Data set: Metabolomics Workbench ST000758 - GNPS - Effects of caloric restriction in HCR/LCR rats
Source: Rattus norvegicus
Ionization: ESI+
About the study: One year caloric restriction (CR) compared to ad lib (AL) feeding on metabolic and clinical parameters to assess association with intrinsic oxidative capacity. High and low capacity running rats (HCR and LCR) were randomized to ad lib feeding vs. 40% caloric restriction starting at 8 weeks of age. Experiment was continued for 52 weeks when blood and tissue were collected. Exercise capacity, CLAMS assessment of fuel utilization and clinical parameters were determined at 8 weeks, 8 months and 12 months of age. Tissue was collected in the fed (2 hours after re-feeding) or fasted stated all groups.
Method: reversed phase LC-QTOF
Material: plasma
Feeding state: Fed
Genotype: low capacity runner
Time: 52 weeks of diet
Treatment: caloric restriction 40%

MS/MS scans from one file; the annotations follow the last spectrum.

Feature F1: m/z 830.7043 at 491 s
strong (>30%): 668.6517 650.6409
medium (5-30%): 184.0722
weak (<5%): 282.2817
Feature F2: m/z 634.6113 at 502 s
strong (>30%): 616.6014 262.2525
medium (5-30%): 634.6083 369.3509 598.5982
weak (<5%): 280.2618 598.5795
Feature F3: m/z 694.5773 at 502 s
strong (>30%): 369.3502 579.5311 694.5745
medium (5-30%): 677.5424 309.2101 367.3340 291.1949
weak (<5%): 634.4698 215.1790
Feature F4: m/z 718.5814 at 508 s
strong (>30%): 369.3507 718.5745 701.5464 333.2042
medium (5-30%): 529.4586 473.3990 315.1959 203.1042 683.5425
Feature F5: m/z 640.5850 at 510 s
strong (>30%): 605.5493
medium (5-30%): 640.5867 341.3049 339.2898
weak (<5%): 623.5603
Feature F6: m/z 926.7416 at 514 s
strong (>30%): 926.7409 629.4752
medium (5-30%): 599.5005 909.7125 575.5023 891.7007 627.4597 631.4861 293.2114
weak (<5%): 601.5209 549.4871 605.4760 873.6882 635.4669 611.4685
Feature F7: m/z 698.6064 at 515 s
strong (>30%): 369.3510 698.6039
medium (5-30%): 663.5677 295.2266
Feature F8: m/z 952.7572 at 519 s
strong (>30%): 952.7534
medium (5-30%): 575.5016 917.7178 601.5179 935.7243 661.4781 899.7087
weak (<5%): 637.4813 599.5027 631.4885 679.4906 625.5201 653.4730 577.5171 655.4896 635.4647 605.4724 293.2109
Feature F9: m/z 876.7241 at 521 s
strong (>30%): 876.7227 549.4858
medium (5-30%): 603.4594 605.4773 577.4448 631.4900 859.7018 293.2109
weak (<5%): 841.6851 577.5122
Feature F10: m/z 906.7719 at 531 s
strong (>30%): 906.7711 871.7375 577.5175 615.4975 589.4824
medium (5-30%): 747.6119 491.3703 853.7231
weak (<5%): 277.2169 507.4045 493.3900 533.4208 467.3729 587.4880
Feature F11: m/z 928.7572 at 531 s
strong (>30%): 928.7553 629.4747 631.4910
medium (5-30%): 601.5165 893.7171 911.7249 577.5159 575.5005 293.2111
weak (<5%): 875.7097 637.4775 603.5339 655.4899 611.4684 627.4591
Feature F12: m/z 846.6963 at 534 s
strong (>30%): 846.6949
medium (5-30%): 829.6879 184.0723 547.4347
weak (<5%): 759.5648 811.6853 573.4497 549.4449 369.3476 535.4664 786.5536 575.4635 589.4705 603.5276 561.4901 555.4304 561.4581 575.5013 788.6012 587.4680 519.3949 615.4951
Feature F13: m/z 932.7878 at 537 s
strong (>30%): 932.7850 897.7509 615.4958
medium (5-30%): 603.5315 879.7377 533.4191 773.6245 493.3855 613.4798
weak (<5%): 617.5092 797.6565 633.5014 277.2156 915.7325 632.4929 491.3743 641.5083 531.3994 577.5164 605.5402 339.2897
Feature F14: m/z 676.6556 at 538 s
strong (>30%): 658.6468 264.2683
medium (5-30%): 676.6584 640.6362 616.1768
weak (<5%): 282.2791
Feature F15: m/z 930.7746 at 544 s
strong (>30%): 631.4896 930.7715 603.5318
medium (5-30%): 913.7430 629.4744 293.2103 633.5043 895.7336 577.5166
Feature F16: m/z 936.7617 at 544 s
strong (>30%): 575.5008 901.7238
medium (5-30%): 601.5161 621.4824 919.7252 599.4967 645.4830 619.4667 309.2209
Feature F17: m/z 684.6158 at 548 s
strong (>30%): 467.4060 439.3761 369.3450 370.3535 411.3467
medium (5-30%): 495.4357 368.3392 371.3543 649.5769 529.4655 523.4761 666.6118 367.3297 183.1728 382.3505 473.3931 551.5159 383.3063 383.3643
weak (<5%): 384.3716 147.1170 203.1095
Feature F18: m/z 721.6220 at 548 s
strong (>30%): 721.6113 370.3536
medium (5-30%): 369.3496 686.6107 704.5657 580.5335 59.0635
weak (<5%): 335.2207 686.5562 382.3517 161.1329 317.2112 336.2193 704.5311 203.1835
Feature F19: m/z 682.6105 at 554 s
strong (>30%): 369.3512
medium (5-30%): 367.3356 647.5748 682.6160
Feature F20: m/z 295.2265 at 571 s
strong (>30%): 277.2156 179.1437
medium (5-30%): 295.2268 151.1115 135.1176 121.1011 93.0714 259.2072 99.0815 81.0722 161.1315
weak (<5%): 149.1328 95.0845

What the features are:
F1 (830.7043): C48H96NO9+; most likely C48H95NO9 as [M+H]+. No structure assigned.
Assigned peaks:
  650.6409 = C42H84NO3+ loss of C6H12O6
  668.6517 = C42H86NO4+ loss of C6H10O5
F2 (634.6113): C41H80NO3+; most likely C41H79NO3 as [M+H]+. No structure assigned.
Assigned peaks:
  262.2525 = C18H32N+
  616.6014 = C41H78NO2+ loss of H2O
  634.6083 = C41H80NO3+ (precursor)
F3 (694.5773): C45H76NO4+; most likely C45H72O4 as [M+NH4]+. No structure assigned. Estimated probability 0.91.
Assigned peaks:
  215.1790 = C16H23+
  291.1949 = C18H27O3+
  309.2101 = C21H27NO+•
  367.3340 = C27H43+
  369.3502 = C27H45+
  694.5745 = C45H76NO4+ (precursor)
F4 (718.5814): C47H76NO4+; most likely C47H72O4 as [M+NH4]+. No structure assigned. Class: Steroids and steroid derivatives.
Assigned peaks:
  315.1959 = C20H27O3+
  333.2042 = C20H29O4+
  369.3507 = C27H45+
  473.3990 = C31H53O3+
  529.4586 = C35H61O3+ loss of C12H15NO
  683.5425 = C47H71O3+ loss of H2O + NH3
  701.5464 = C47H73O4+ loss of NH3
  718.5745 = C47H76NO4+ (precursor)
Chance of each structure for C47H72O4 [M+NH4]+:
  CCCCC1CCC(c2ccc(OC(=O)CCC(=O)OC3CCC4(C)C(=CCC5C4CCC4(C)C(C(C)CCCC(C)C)CCC54)C3)cc2)CC1, p=0.15
  CC(C)CCCC(C)C1CCC2C3CC=C4CC(OC(=O)CCCC=CCC5C=CC(=O)C5=CC=CCCCCCO)CCC4(C)C3CCC12C (in silico), p=0.05
  not listed, p=0.80
F5 (640.5850): Lipid: DG 18:0_18:1 (C39H74O5, [M+NH4]+).
Assigned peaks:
  339.2898 = C21H39O3+
  341.3049 = C21H41O3+
  605.5493 = C39H73O4+ loss of H2O + NH3
  623.5603 = C39H75O5+ loss of NH3
  640.5867 = C39H78NO5+ (precursor)
F6 (926.7416): Composition C55H101NNaO8+; not identified further. This ion alone may not settle the call.
Assigned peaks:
  293.2114 = C18H29O3+
  611.4685 = C37H64NaO5+
  627.4597 = C37H64NaO6+
  909.7125 = C55H98NaO8+ loss of NH3
  926.7409 = C55H101NNaO8+ (precursor)
F7 (698.6064): Composition C45H80NO4+; not identified further. Class: Steroids and steroid derivatives.
Assigned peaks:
  295.2266 = C18H31O3+
  369.3510 = C27H45+
  663.5677 = C45H75O3+ loss of H2O + NH3
  698.6039 = C45H80NO4+ (precursor)
F8 (952.7572): Composition C57H103NNaO8+; not identified further. This ion alone may not settle the call.
Assigned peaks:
  605.4724 = C35H66NaO6+
  631.4885 = C37H68NaO6+
  635.4647 = C39H64NaO5+
  637.4813 = C39H66NaO5+
  653.4730 = C39H66NaO6+
  679.4906 = C41H68NaO6+
  952.7534 = C57H103NNaO8+ (precursor)
F9 (876.7241): C53H94O8, [M+NH4]+: TG 50:4;O2 or an isomer (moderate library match). Class: triacylglycerol.
Assigned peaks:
  293.2109 = C18H29O3+
  549.4858 = C35H65O4+
  577.4448 = C35H61O6+
  603.4594 = C37H63O6+
  605.4773 = C37H65O6+
  631.4900 = C39H67O6+
  859.7018 = C53H95O8+ loss of NH3
  876.7227 = C53H98NO8+ (precursor)
F10 (906.7719): Best ion formula, uncertain: C55H104NO8+.
Assigned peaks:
  277.2169 = C18H29O2+
  467.3729 = C28H51O5+
  493.3900 = C30H53O5+
  507.4045 = C31H55O5+
  533.4208 = C33H57O5+
  577.5175 = C37H69O4+
  587.4880 = C34H67O7+
  589.4824 = C37H65O5+
  747.6119 = C46H83O7+ loss of C9H21NO
  853.7231 = C55H97O6+ loss of 2 H2O + NH3
  871.7375 = C55H99O7+ loss of H2O + NH3
  906.7711 = C55H104NO8+ (precursor)
F11 (928.7572): Composition C55H103NNaO8+; not identified further. This ion alone may not settle the call.
Assigned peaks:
  611.4684 = C37H64NaO5+
  627.4591 = C37H64NaO6+
  629.4747 = C37H66NaO6+
  655.4899 = C39H68NaO6+
  928.7553 = C55H103NNaO8+ (precursor)
F12 (846.6963): Level 3: PC 40:0 | C48H96NO8P | [M+H]+.
Assigned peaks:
  184.0723 = C5H15NO4P+
  846.6949 = C48H97NO8P+ (precursor)
F13 (932.7878): Composition C57H106NO8+; not identified further. Class: Glycerolipids.
Assigned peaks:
  277.2156 = C18H29O2+
  339.2897 = C21H39O3+
  491.3743 = C30H51O5+
  493.3855 = C37H49+
  533.4191 = C33H57O5+
  577.5164 = C37H69O4+
  603.5315 = C39H71O4+
  615.4958 = C39H67O5+
  632.4929 = C38H66NO6+
  633.5014 = C38H67NO6+•
  773.6245 = C48H85O7+ loss of C9H21NO
  897.7509 = C57H101O7+ loss of H2O + NH3
  932.7850 = C57H106NO8+ (precursor)
F14 (676.6556): ceramide; Cer 18:1;O2/26:1; C44H85NO3; [M+H]+. Double-bond positions are not determined.
Assigned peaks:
  264.2683 = C18H34N+
  282.2791 = C18H36NO+
  640.6362 = C44H82NO+ loss of 2 H2O
  658.6468 = C44H84NO2+ loss of H2O
  676.6584 = C44H86NO3+ (precursor)
F15 (930.7746): Best ion formula, uncertain: C57H104NO8+.
Assigned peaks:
  293.2103 = C18H29O3+
  577.5166 = C37H69O4+
  603.5318 = C39H71O4+
  629.4744 = C39H65O6+
  631.4896 = C39H67O6+
  895.7336 = C57H99O7+ loss of H2O + NH3
  930.7715 = C57H104NO8+ (precursor)
F16 (936.7617): Composition C57H103NNaO7+; not identified further. This ion alone may not settle the call.
Assigned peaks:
  619.4667 = C39H64NaO4+
  621.4824 = C39H66NaO4+
F17 (684.6158): [M+NH4]+ of TG 38:0, C41H78O6 (rule-based lipid annotation).
Assigned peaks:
  147.1170 = C11H15+
  371.3543 = C23H47O3+
  411.3467 = C25H47O4+
  439.3761 = C27H51O4+
  523.4761 = C33H63O4+ loss of C8H19NO2
  551.5159 = C39H67O+ loss of C2H15NO5
  649.5769 = C41H77O5+ loss of H2O + NH3
F18 (721.6220): Composition C47H81N2O3+; not identified further. This ion alone may not settle the call. Estimated probability 0.92.
Assigned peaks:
  161.1329 = C12H17+
  317.2112 = C20H29O3+
  580.5335 = C39H68N2O+•
  686.6107 = C47H78N2O+•
F19 (682.6105): Composition C45H80NO3+; not identified further. Class: Steroids and steroid derivatives. Estimated probability 1.00.
Assigned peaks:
  367.3356 = C27H43+
  369.3512 = C27H45+
  647.5748 = C45H75O2+ loss of H2O + NH3
  682.6160 = C45H80NO3+ (precursor)
F20 (295.2265): C18H30O3, seen as [M+H]+: FA 18:3;O.
Assigned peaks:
  95.0845 = C7H11+
  99.0815 = C6H11O+ loss of C12H20O2
  121.1011 = C9H13+ loss of C9H18O3
  135.1176 = C10H15+ loss of C8H16O3
  149.1328 = C11H17+ loss of C7H14O3
  151.1115 = C10H15O+ loss of C8H16O2
  179.1437 = C12H19O+ loss of C6H12O2
  259.2072 = C18H27O+ loss of 2 H2O
  277.2156 = C18H29O2+ loss of H2O
  295.2268 = C18H31O3+ (precursor)
